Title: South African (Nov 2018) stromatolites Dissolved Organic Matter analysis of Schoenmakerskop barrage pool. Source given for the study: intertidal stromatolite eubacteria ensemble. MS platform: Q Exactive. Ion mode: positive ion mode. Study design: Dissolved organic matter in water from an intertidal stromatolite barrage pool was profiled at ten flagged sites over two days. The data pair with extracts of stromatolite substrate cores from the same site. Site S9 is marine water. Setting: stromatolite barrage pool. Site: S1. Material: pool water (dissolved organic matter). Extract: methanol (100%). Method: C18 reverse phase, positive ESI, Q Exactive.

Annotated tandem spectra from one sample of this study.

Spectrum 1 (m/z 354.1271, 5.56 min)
84.081:77[C5H10N+] 128.071:235[C6H10NO2+] 210.037:178[C13H8NS+] 221.107:188[C15H13N2+] 253.079:596[C15H13N2S+] 279.095:99[C17H15N2S+] 319.154:29 336.119:30 337.165:23 354.127:999[C19H20N3O2S+ (precursor)]
-> C19H20N3O2S+; most likely C19H19N3O2S as [M+H]+. No structure assigned. Class: Benzothiazepines.
Structure candidates for C19H19N3O2S [M+H]+, most likely first: O=C(O)CN1CCN(C2=Nc3ccccc3Sc3ccccc32)CC1 (in silico), p=0.20 | other, p=0.80

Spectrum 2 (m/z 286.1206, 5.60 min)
167.050:637[C9H10ClN+•] 168.057:599[C9H11ClN+] 183.057:67[C10H12ClO+] 191.106:58[C12H15O2+] 208.089:879[C12H15ClN+] 226.100:91[C12H17ClNO+] 240.115:285[C13H19ClNO+] 251.128:103 268.110:999[C14H19ClNO2+] 286.120:440[C14H21ClNO3+ (precursor)]
-> C14H21ClNO3+; most likely C14H20ClNO3 as [M+H]+. No structure assigned. Class: Carboxylic acids and derivatives.

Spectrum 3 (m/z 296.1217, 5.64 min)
119.085:17 210.037:185[C13H8NS+] 221.107:81[C15H13N2+] 227.064:83[C13H11N2S+] 233.117:20 253.079:316[C15H13N2S+] 261.113:22 279.094:48[C17H15N2S+] 279.123:38 296.122:999[C17H18N3S+ (precursor)]
-> Level 3: C17H17N3S | [M+H]+ | c1ccc2c(c1)N=C(N1CCNCC1)c1ccccc1S2 or isomer. Belongs to Organoheterocyclic compounds / Benzothiazepines.

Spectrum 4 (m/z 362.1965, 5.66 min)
163.112:516[C11H15O+] 199.112:159[C14H15O+] 239.143:246[C17H19O+] 267.138:162[C18H19O2+] 299.165:264[C19H23O3+] 309.149:185[C20H21O3+] 327.159:999[C20H23O4+] 344.187:401 345.170:837[C20H25O5+] 362.199:309[C20H28NO5+ (precursor)]
-> The ion is C20H28NO5+.

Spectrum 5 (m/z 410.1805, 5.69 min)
301.143:245[C18H21O4+] 329.138:515[C19H21O5+] 329.175:279 347.149:679[C19H23O6+] 357.133:400[C20H21O6+] 357.171:337 375.143:999[C20H23O7+] 375.182:511 393.154:934[C20H25O8+] 410.185:390[C20H28NO8+ (precursor)]
-> C20H28NO8+; most likely C20H24O8 as [M+NH4]+. No structure assigned.

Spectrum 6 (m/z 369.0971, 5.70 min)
203.034:44[C11H7O4+] 239.070:42[C15H11O3+] 305.081:171[C19H13O4+] 323.091:195[C19H15O5+] 351.086:999[C20H15O6+]
-> C20H17O7+; most likely C20H16O7 as [M+H]+. No structure assigned.
Structure candidates for C20H16O7 [M+H]+, most likely first: COc1cccc2c1C(=O)C1=C(C2=O)c2c(O)cc(CO)cc2C(O)C1O, p=0.06 | COc1cc2c(c3c1CC(C)(O)C(O)C3=O)C(=O)c1cccc(O)c1C2=O, p=0.04 | other, p=0.90

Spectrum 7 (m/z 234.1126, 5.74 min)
98.060:551[C5H8NO+] 146.096:73[C10H12N+] 160.112:53[C11H14N+] 188.107:999[C12H14NO+] 216.102:44[C13H14NO2+] 234.112:408[C13H16NO3+ (precursor)]
-> C13H16NO3+; most likely C13H15NO3 as [M+H]+. No structure assigned.
Structure candidates for C13H15NO3 [M+H]+, most likely first: 2-(6-oxopiperidin-2-yl)-2-phenylacetic acid, O=C1CCCC(C(C(=O)O)c2ccccc2)N1, p=0.23 | other, p=0.77

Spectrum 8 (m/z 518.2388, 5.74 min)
333.185:41[C23H25O2+] 351.196:77[C23H27O3+] 379.191:253[C24H27O4+] 397.201:999[C24H29O5+] 465.194:42 483.203:387[C27H31O8+] 501.213:429[C27H33O9+] 518.240:64[C27H36NO9+ (precursor)]
-> C27H36NO9+; most likely C27H32O9 as [M+NH4]+. No structure assigned.

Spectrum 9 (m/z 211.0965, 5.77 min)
95.049:203[C6H7O+] 99.044:204[C5H7O2+] 105.033:587[C7H5O+] 107.085:45[C8H11+] 109.065:56[C7H9O+] 135.080:48[C9H11O+] 149.060:999[C9H9O2+] 151.112:44 153.091:45[C9H13O2+] 169.122:52
-> The ion is C11H15O4+. Class: Benzene and substituted derivatives.

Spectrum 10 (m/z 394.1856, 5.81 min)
267.138:184[C18H19O2+] 271.133:185[C17H19O3+] 285.148:245[C18H21O3+] 313.143:456[C19H21O4+] 331.154:537[C19H23O5+] 341.138:321[C20H21O5+] 359.149:908[C20H23O6+] 359.186:201 376.183:233 377.159:999[C20H25O7+]
-> C20H28NO7+; most likely C20H24O7 as [M+NH4]+. No structure assigned.

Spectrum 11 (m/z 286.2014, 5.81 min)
85.028:999[C4H5O2+] 125.096:153[C8H13O+] 143.107:41[C8H15O2+] 157.050:58[C7H9O4+] 205.122:43[C13H17O2+] 223.133:56[C13H19O3+] 227.128:302[C12H19O4+] 251.129:71 269.139:45 286.204:499[C15H28NO4+ (precursor)]
-> acylcarnitine; CAR 8:1; C15H27NO4; [M+H]+.

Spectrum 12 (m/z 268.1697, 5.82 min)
82.065:35 91.054:125[C7H7+] 105.070:35[C8H9+] 132.081:177[C9H10N+] 143.085:126[C11H11+] 160.097:32 167.085:55[C13H11+] 181.101:50[C14H13+] 250.159:999[C18H20N+] 268.169:71[C18H22NO+ (precursor)]
-> [M+H]+ of Azacyclonol (C18H21NO); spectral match. OC(c1ccccc1)(c1ccccc1)C1CCNCC1

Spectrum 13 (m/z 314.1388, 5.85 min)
121.065:289[C8H9O+ (*CCc1ccc(O)cc1)] 145.028:269[C9H5O2+] 177.055:999[C10H9O3+ feruloyl acylium] 279.123:38 297.135:33 314.139:261[C18H20NO4+ (precursor)]
-> Putatively feruloyltyramine (C18H19NO4, [M+H]+): COc1cc(C=CC(=O)NCCc2ccc(O)cc2)ccc1O A positional isomer or stereoisomer could give the same spectrum.

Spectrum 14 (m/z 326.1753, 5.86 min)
88.039:302[C3H6NO2+] 91.054:41[C7H7+] 102.055:84[C4H8NO2+] 114.055:163[C5H8NO2+] 140.070:95[C7H10NO2+] 262.159:100[C19H20N+] 291.122:38 308.164:999[C20H22NO2+] 309.133:44 326.175:396[C20H24NO3+ (precursor)]
-> C20H24NO3+; most likely C20H23NO3 as [M+H]+. No structure assigned.
Structure candidates for C20H23NO3 [M+H]+, most likely first: O=C(O)CN1CCC(C(O)(c2ccccc2)c2ccccc2)CC1 (in silico), p=0.17 | other, p=0.83

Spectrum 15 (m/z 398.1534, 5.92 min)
172.097:77[C8H14NO3+] 221.107:168[C15H13N2+] 253.079:999[C15H13N2S+] 279.095:161[C17H15N2S+] 335.148:80 345.170:62 363.143:124 363.181:83 381.154:85 398.153:474[C21H24N3O3S+ (precursor)]
-> C21H24N3O3S+; most likely C21H23N3O3S as [M+H]+. No structure assigned. Class: Benzothiazepines.
Structure candidates for C21H23N3O3S [M+H]+, most likely first: O=C(O)COCCN1CCN(C2=Nc3ccccc3Sc3ccccc32)CC1, p=0.47 | other, p=0.53

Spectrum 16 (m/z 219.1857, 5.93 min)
85.101:26[C6H13+] 94.065:34[C6H8N+] 118.065:185[C8H8N+] 135.092:539[C8H11N2+] 175.112:23 219.186:999[C14H23N2+ (precursor)]
-> C14H23N2+; most likely C14H22N2 as [M+H]+. No structure assigned.

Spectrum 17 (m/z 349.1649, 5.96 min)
187.112:410[C13H15O+] 215.107:285[C14H15O2+] 233.116:275[C14H17O3+] 243.138:419[C16H19O2+] 271.133:343[C17H19O3+] 285.149:586[C18H21O3+] 303.160:419[C18H23O4+] 313.144:433[C19H21O4+] 331.154:909[C19H23O5+] 349.163:999[C19H25O6+ (precursor)]
-> The ion is C19H25O6+.

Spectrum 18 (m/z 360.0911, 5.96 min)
88.039:33[C3H6NO2+] 138.055:44[C7H8NO2+] 260.065:28[C15H12ClFN+] 273.059:701[C15H11ClFN2+] 287.074:111[C16H13ClFN2+] 289.054:41 299.075:45[C17H13ClFN2+] 331.064:41[C17H13ClFN2O2+] 342.081:31[C18H14ClFN3O+] 360.091:999[C18H16ClFN3O2+ (precursor)]
-> C18H16ClFN3O2+; most likely C18H15ClFN3O2 as [M+H]+. No structure assigned.

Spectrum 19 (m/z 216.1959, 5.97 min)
104.071:200[C4H10NO2+] 142.159:659[C9H20N+] 216.196:999[C12H26NO2+ (precursor)]
-> The ion is C12H26NO2+. Class: Carboxylic acids and derivatives.

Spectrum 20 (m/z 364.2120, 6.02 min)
107.086:219[C8H11+] 125.060:999[C7H9O2+] 127.039:295[C6H7O3+] 135.080:233[C9H11O+] 135.117:225[C10H15+] 163.112:340[C11H15O+] 180.138:396[C11H18NO+] 185.081:265[C9H13O4+] 203.143:230[C14H19O+] 364.213:466[C20H30NO5+ (precursor)]
-> The ion is C20H30NO5+.

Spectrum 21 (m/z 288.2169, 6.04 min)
84.044:59[C4H6NO+] 102.055:119[C4H8NO2+] 116.070:553[C5H10NO2+] 130.086:290[C6H12NO2+] 176.092:72[C7H14NO4+] 214.180:591[C12H24NO2+] 228.196:420[C13H26NO2+] 288.217:999[C15H30NO4+ (precursor)]
-> The ion is C15H30NO4+.

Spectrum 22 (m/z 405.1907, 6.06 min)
121.101:343[C9H13+] 133.101:587[C10H13+] 209.027:468 341.137:270 341.175:400[C21H25O4+] 359.186:306 369.170:365[C22H25O5+] 387.138:422 387.181:613[C22H27O6+] 405.193:999[C22H29O7+ (precursor)]
-> C22H29O7+; most likely C22H28O7 as [M+H]+. No structure assigned.

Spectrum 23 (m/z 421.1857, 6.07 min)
109.065:346[C7H9O+] 297.148:387[C19H21O3+] 311.164:440[C20H23O3+] 339.159:382[C21H23O4+] 357.170:639[C21H25O5+] 375.181:482[C21H27O6+] 385.164:709[C22H25O6+] 403.176:943[C22H27O7+] 404.174:378 421.185:999[C22H29O8+ (precursor)]
-> C22H29O8+; most likely C22H28O8 as [M+H]+. No structure assigned.

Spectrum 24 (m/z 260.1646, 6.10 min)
98.096:73[C6H12N+] 116.107:189[C6H14NO+] 124.039:52[C6H6NO2+] 183.080:134[C13H11O+] 207.138:67[C13H19O2+] 218.118:63[C13H16NO2+] 225.149:126 242.081:102 242.115:62 260.165:999[C16H22NO2+ (precursor)]
-> C16H22NO2+; most likely C16H21NO2 as [M+H]+. No structure assigned. Class: Naphthalenes.

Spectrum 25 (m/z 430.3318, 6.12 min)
114.091:25[C6H12NO+] 126.128:27[C8H16N+] 251.180:53 269.190:130[C19H25O+] 349.167:23 377.159:26 394.310:41[C27H40NO+] 395.172:34 412.321:170[C27H42NO2+] 430.331:999[C27H44NO3+ (precursor)]
-> The ion is C27H44NO3+.

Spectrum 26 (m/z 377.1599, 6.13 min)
107.085:355[C8H11+] 135.080:639[C9H11O+] 153.091:423[C9H13O2+] 191.034:633[C10H7O4+] 281.117:403[C18H17O3+] 299.128:999[C18H19O4+] 313.143:307[C19H21O4+] 341.138:371[C20H21O5+] 359.149:610[C20H23O6+] 377.159:702[C20H25O7+ (precursor)]
-> The ion is C20H25O7+.

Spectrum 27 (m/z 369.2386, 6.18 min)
98.096:243[C6H12N+] 170.118:174[C9H16NO2+] 172.133:999[C9H18NO2+] 245.117:67 295.201:97[C16H27N2O3+] 305.140:56 323.147:78 325.228:147 334.172:62 369.235:239[C19H33N2O5+ (precursor)]
-> Perindopril, CCCC(NC(C)C(=O)N1C(C(=O)O)CC2CCCCC21)C(=O)OCC or a close isomer (C19H32N2O5, [M+H]+). Class: Carboxylic acids and derivatives.
Structure candidates for C19H32N2O5 [M+H]+, most likely first: Perindopril, CCCC(NC(C)C(=O)N1C(C(=O)O)CC2CCCCC21)C(=O)OCC, p=0.25 | other, p=0.75

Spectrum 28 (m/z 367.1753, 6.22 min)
99.044:328[C5H7O2+] 117.091:908[C6H13O2+] 135.080:402[C9H11O+] 175.133:220[C9H19O3+] 205.122:234[C13H17O2+] 233.117:319[C14H17O3+] 243.138:220[C16H19O2+] 303.159:241[C18H23O4+] 349.164:999[C19H25O6+] 367.170:312
-> The ion is C19H27O7+.

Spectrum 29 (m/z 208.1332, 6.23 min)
84.960:117 100.076:75[C5H10NO+] 135.044:999[C8H7O2+] 143.997:60 208.132:612[C12H18NO2+ (precursor)]
-> The ion is C12H18NO2+.

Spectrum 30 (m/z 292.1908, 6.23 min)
109.101:70[C8H13+] 137.132:53[C10H17+] 138.055:533[C7H8NO2+] 152.071:262[C8H10NO2+] 166.086:138[C9H12NO2+] 204.101:35 218.117:80[C13H16NO2+] 232.133:42[C14H18NO2+] 274.180:951[C17H24NO2+] 292.191:999[C17H26NO3+ (precursor)]
-> C17H26NO3+; most likely C17H25NO3 as [M+H]+. No structure assigned.

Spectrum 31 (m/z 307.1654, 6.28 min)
83.086:285[C6H11+] 101.060:114[C5H9O2+] 126.091:878[C7H12NO+] 137.132:71[C10H17+] 164.071:747[C9H10NO2+] 201.127:59[C14H17O+] 243.138:75 261.149:83 271.133:56 289.155:999[C16H21N2O3+]
-> Tentative composition C16H23N2O4+.

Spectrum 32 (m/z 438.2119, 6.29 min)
329.175:223[C20H25O4+] 339.159:267[C21H23O4+] 357.170:572[C21H25O5+] 375.180:528[C21H27O6+] 385.164:451[C22H25O6+] 403.135:227 403.175:999[C22H27O7+] 421.143:231 421.186:700[C22H29O8+] 438.214:317[C22H32NO8+ (precursor)]
-> C22H32NO8+; most likely C22H28O8 as [M+NH4]+. No structure assigned.

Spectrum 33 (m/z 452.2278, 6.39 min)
353.175:439[C22H25O4+] 371.148:353[C21H23O6+] 371.185:549[C22H27O5+] 389.158:477 389.197:383 399.182:805 417.151:663 417.191:999[C23H29O7+] 435.162:617 435.205:583
-> C23H34NO8+; most likely C23H30O8 as [M+NH4]+. No structure assigned.

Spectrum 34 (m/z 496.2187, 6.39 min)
221.116:266 397.160:274 401.157:309 415.171:527 433.183:471 443.167:413 443.220:351 447.165:999[C23H27O9+] 461.174:842 479.188:673
-> The ion is C24H34NO10+.

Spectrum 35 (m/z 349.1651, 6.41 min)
243.138:340[C16H19O2+] 257.154:252[C17H21O2+] 285.149:461[C18H21O3+] 289.144:241[C17H21O4+] 303.159:490[C18H23O4+] 313.143:328[C19H21O4+] 313.180:262 331.154:738[C19H23O5+] 331.191:279 349.163:999[C19H25O6+ (precursor)]
-> The ion is C19H25O6+.

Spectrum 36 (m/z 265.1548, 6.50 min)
83.086:108[C6H11+] 96.081:175[C6H10N+] 122.060:984[C7H8NO+] 126.091:255[C7H12NO+] 230.118:106[C14H16NO2+] 265.155:999[C14H21N2O3+ (precursor)]
-> C14H21N2O3+; most likely C14H20N2O3 as [M+H]+. No structure assigned.

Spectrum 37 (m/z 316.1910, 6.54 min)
84.081:62[C5H10N+] 169.101:45[C13H13+] 213.091:56[C14H13O2+] 215.107:108[C14H15O2+] 237.127:68[C17H17O+] 237.164:60[C18H21+] 255.138:254[C17H19O2+] 280.169:117[C19H22NO+] 298.180:999[C19H24NO2+] 316.191:287[C19H26NO3+ (precursor)]
-> C19H26NO3+; most likely C19H25NO3 as [M+H]+. No structure assigned.

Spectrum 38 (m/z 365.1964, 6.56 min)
95.086:499[C7H11+] 109.065:319[C7H9O+] 123.080:569[C8H11O+] 151.075:999[C9H11O2+] 301.143:315[C18H21O4+] 301.180:450[C19H25O3+] 329.175:410[C20H25O4+] 347.148:539 347.186:547[C20H27O5+] 365.196:724[C20H29O6+ (precursor)]
-> The ion is C20H29O6+.
